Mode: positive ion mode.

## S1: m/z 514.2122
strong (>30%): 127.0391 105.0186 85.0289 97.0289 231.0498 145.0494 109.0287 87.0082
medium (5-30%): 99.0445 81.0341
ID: Likely formula C20H32O14 ([M+NH4]+, ion C20H36NO14+). Eluted at 3.0 min.
Peak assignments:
81.0341: C5H5O+
85.0289: C4H5O2+
87.0082: C3H3O3+
97.0289: C5H5O2+
99.0445: C5H7O2+
105.0186: C3H5O4+
109.0287: C6H5O2+
127.0391: C6H7O3+
145.0494: C6H9O4+
231.0498: C9H11O7+

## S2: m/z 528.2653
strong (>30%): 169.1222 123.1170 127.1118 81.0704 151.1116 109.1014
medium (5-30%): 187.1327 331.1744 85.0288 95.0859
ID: Likely formula C22H38O13 ([M+NH4]+, ion C22H42NO13+). Eluted at 3.1 min.
Peak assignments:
81.0704: C6H9+
85.0288: C4H5O2+
95.0859: C7H11+
109.1014: C8H13+
123.1170: C9H15+
127.1118: C8H15O+
151.1116: C10H15O+
169.1222: C10H17O2+
187.1327: C10H19O3+
331.1744: C16H27O7+

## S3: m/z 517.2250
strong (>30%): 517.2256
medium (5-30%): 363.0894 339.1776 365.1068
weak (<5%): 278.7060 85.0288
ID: Likely formula C22H38O12 ([M+Na]+, ion C22H38NaO12+). Eluted at 3.1 min.
Peak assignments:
85.0288: C4H5O2+
339.1776: C16H28NaO6+
363.0894: C12H20NaO11+
365.1068: C12H22NaO11+
517.2256: C22H38NaO12+ (precursor)

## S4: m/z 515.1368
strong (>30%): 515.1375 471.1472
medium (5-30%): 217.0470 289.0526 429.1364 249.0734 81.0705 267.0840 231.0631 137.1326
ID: Likely formula C20H28O14 ([M+Na]+, ion C20H28NaO14+). Eluted at 3.1 min.
Structure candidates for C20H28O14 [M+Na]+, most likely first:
COC(=O)C1=COC(OC2OC(COC(=O)CC(=O)O)C(O)C(O)C2O)C2C1C(O)CC2(C)O (in silico) 0.12
none of these 0.88
Peak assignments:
81.0705: C6H9+
137.1326: C10H17+
217.0470: C10H10NaO4+
231.0631: C11H12NaO4+
249.0734: C11H14NaO5+
267.0840: C11H16NaO6+
289.0526: C9H14NaO9+
429.1364: C17H26NaO11+ loss of C3H2O3
471.1472: C19H28NaO12+ loss of CO2
515.1375: C20H28NaO14+ (precursor)

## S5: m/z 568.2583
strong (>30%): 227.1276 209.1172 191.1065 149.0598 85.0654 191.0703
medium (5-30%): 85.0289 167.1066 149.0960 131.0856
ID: Likely formula C24H38O14 ([M+NH4]+, ion C24H42NO14+). Class: Fatty Acyls. Eluted at 3.0 min.
Structure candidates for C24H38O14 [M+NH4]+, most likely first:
O=C(O)CC1CCC(=O)C1CC=CCCOC1OC(COC2OC(CO)C(O)C(O)C2O)C(O)C(O)C1O (in silico) 0.06
O=C(O)CC1CCC(=O)C1CC=CCCOC1OC(CO)C(O)C(O)C1OC1OC(CO)C(O)C(O)C1O (in silico) 0.04
CC=CC(CC1C(=O)CCC1CC(=O)O)OC1OC(CO)C(OC2OC(CO)C(O)C(O)C2O)C(O)C1O 0.03
none of these 0.87
Peak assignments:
85.0289: C4H5O2+
85.0654: C5H9O+
131.0856: C10H11+
149.0598: C9H9O2+
149.0960: C10H13O+
167.1066: C10H15O2+
191.0703: C11H11O3+
191.1065: C12H15O2+
209.1172: C12H17O3+
227.1276: C12H19O4+

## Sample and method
Sample origin: Stachytarpheta cayennensis
Acquired on: Q Exactive
Preparation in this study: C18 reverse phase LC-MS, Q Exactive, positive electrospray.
This injection: method: C18 reverse phase, positive mode, Q Exactive; material: plant; latitude and longitude as deposited: 21.64 N, 158.06 W; extract: methanol-water (4:1)
Title: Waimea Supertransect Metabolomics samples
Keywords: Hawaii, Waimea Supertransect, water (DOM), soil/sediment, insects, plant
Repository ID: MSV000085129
